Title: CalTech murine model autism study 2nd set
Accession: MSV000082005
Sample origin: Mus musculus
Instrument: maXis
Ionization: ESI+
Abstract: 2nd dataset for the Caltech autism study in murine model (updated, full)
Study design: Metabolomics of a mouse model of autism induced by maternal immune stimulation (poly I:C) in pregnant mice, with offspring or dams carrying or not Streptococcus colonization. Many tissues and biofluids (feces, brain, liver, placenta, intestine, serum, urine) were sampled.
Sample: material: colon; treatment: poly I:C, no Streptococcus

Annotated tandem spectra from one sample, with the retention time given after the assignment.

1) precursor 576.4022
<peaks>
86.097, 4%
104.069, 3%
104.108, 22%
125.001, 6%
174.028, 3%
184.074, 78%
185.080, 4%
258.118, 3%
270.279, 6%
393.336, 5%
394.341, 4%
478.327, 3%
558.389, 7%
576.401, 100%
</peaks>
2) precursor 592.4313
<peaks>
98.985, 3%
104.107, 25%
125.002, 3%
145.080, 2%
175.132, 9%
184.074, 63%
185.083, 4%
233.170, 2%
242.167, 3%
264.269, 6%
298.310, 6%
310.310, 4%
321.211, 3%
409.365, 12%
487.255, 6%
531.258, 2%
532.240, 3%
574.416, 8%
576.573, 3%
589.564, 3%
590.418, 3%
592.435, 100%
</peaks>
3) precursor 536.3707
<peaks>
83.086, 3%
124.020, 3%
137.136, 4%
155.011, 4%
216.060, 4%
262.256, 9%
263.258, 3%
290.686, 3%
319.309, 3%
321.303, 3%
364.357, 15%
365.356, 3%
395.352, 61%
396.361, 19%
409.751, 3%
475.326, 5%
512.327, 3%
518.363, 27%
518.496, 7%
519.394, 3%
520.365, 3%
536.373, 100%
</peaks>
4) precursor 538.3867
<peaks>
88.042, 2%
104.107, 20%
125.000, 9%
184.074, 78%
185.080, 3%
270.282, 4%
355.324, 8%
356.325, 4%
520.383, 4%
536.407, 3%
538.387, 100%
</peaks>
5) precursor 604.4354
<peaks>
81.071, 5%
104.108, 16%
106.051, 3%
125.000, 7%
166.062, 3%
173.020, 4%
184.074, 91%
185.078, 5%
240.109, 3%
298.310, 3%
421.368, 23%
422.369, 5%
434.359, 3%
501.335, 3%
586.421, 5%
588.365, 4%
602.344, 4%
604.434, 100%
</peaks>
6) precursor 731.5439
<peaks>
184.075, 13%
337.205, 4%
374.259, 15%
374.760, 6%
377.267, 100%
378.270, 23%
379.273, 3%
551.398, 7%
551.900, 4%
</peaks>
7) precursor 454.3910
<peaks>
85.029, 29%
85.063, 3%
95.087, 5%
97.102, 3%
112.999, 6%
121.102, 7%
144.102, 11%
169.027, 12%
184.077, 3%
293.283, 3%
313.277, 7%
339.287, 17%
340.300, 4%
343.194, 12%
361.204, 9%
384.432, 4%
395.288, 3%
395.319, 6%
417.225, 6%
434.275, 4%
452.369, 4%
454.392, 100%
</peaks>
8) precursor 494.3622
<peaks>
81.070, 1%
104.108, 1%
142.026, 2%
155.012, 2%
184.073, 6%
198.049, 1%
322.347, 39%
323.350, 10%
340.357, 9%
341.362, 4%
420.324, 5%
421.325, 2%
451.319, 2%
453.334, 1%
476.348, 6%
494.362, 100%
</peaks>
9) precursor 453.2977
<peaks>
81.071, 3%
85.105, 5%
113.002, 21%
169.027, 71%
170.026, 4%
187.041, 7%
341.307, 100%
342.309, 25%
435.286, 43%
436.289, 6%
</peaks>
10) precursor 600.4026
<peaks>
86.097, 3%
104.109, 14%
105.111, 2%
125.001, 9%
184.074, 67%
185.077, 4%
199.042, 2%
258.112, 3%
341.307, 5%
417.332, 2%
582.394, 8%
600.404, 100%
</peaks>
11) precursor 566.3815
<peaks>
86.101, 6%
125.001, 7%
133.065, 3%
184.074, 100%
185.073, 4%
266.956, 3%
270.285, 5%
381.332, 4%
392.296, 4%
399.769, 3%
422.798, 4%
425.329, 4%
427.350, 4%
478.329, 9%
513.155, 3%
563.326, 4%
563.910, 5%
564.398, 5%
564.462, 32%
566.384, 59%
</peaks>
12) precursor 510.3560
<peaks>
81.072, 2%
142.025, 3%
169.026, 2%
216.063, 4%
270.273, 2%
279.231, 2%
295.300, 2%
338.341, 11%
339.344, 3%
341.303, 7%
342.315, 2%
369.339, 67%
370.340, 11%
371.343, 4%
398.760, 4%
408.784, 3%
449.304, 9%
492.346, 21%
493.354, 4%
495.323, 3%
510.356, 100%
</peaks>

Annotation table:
1 (576.4022): Fragments are those of a lysophosphatidylcholine. Mass fits LPC 22:2, C30H58NO7P, as [M+H]+. Retention 9.5 min.
Assigned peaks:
  576.401 C30H59NO7P+ precursor
  478.327 C24H49NO6P+ (loss of C6H10O)
  393.336 C25H45O3+ (loss of C5H14NO4P)
  270.279 C17H36NO+
  184.074 C5H15NO4P+
  125.001 C2H6O4P+
  104.108 C5H14NO+
  86.097 C5H12N+
2 (592.4313): LPC 23:1, C31H62NO7P, [M+H]+; lysophosphatidylcholine by its class-specific fragments. Retention 10.4 min.
Assigned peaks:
  592.435 C31H63NO7P+ precursor
  310.310 C20H40NO+
  298.310 C19H40NO+
  264.269 C18H34N+
  185.083 C9H13O4+
  184.074 C5H15NO4P+
  104.107 C5H14NO+
  98.985 H4O4P+
3 (536.3707): [M+H]+ of LPE 22:1, C27H54NO7P (rule-based lipid annotation). Retention 9.9 min.
Assigned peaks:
  536.373 C27H55NO7P+ precursor
  518.363 C27H53NO6P+ (loss of H2O)
  395.352 C25H47O3+ (loss of C2H8NO4P)
  364.357 C24H46NO+ (loss of C3H9O6P)
  155.011 C3H8O5P+
  83.086 C6H11+
4 (538.3867): Fragments are those of a lysophosphatidylcholine. Mass fits LPC 19:0, C27H56NO7P, as [M+H]+. Retention 9.4 min.
Assigned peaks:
  538.387 C27H57NO7P+ precursor
  355.324 C22H43O3+ (loss of C5H14NO4P)
  270.282 C17H36NO+
  184.074 C5H15NO4P+
  125.000 C2H6O4P+
  104.107 C5H14NO+
5 (604.4354): lysophosphatidylcholine; LPC 24:2; C32H62NO7P; [M+H]+. Retention 10.3 min.
Assigned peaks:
  604.434 C32H63NO7P+ precursor
  586.421 C32H61NO6P+ (loss of H2O)
  421.368 C27H49O3+ (loss of C5H14NO4P)
  184.074 C5H15NO4P+
  125.000 C2H6O4P+
  104.108 C5H14NO+
  81.071 C6H9+
6 (731.5439): The ion is C42H76NaO8+. Retention 9.6 min.
Assigned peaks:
  551.398 C32H55O7+ (loss of C10H21NaO)
  377.267 C21H38NaO4+
  184.075 C9H12O4+•
7 (454.3910): [M+H]+ of CAR 20:1, C27H51NO4 (rule-based lipid annotation). Retention 9.6 min.
Assigned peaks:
  454.392 C27H52NO4+ precursor
  395.319 C24H43O4+ (loss of C3H9N)
  340.300 C24H38N+ (loss of C3H14O4)
  293.283 C20H37O+ (loss of C7H15NO3)
  144.102 C7H14NO2+
  121.102 C9H13+
  97.102 C7H13+
  85.029 C4H5O2+
8 (494.3622): Level 3: C25H52NO6P | [M+H]+ | LPE O-20:1 or isomer. Belongs to ether lysophosphatidylethanolamine. Retention 10.0 min.
Assigned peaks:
  494.362 C25H53NO6P+ precursor
  476.348 C25H51NO5P+ (loss of H2O)
  420.324 C22H47NO4P+ (loss of C3H6O2)
  340.357 C22H46NO+ (loss of C3H7O5P)
  322.347 C22H44N+ (loss of C3H9O6P)
  155.012 C3H8O5P+
9 (453.2977): Likely formula C22H45O7P ([M+H]+, ion C22H46O7P+). Likely class: Glycerophospholipids. Retention 10.4 min.
Possible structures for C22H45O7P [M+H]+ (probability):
  CCCCCCCCCCCCCCCCCC(=O)OCC(O)COP(=O)(O)OC, p=0.54
  CCCCCCCCCCCCCCCCCC(=O)OC(CO)COP(=O)(O)OC (in silico), p=0.03
  none of these, p=0.43
Assigned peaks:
  435.286 C22H44O6P+ (loss of H2O)
  341.307 C21H41O3+ (loss of CH5O4P)
  169.027 C4H10O5P+
10 (600.4026): [M+H]+ of LPC 24:4, C32H58NO7P (rule-based lipid annotation). Double-bond position and branching are not determined. Retention 9.2 min.
Assigned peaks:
  600.404 C32H59NO7P+ precursor
  582.394 C32H57NO6P+ (loss of H2O)
  341.307 C21H41O3+
  184.074 C5H15NO4P+
  125.001 C2H6O4P+
  86.097 C5H12N+
11 (566.3815): The ion is C28H57NO8P+. Likely class: Glycerophospholipids. Retention 9.3 min.
Assigned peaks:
  566.384 C28H57NO8P+ precursor
  478.329 C24H49NO6P+ (loss of C4H8O2)
  425.329 C25H45O5+ (loss of C3H12NO3P)
  392.296 C20H43NO4P+ (loss of C8H14O4)
  184.074 C5H15NO4P+
  125.001 C2H6O4P+
12 (510.3560): [M+H]+ of LPE 20:0, C25H52NO7P (rule-based lipid annotation). Retention 9.7 min.
Assigned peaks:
  510.356 C25H53NO7P+ precursor
  492.346 C25H51NO6P+ (loss of H2O)
  449.304 C23H46O6P+ (loss of C2H7NO)
  369.339 C23H45O3+ (loss of C2H8NO4P)
  338.341 C22H44NO+ (loss of C3H9O6P)
  216.063 C5H15NO6P+
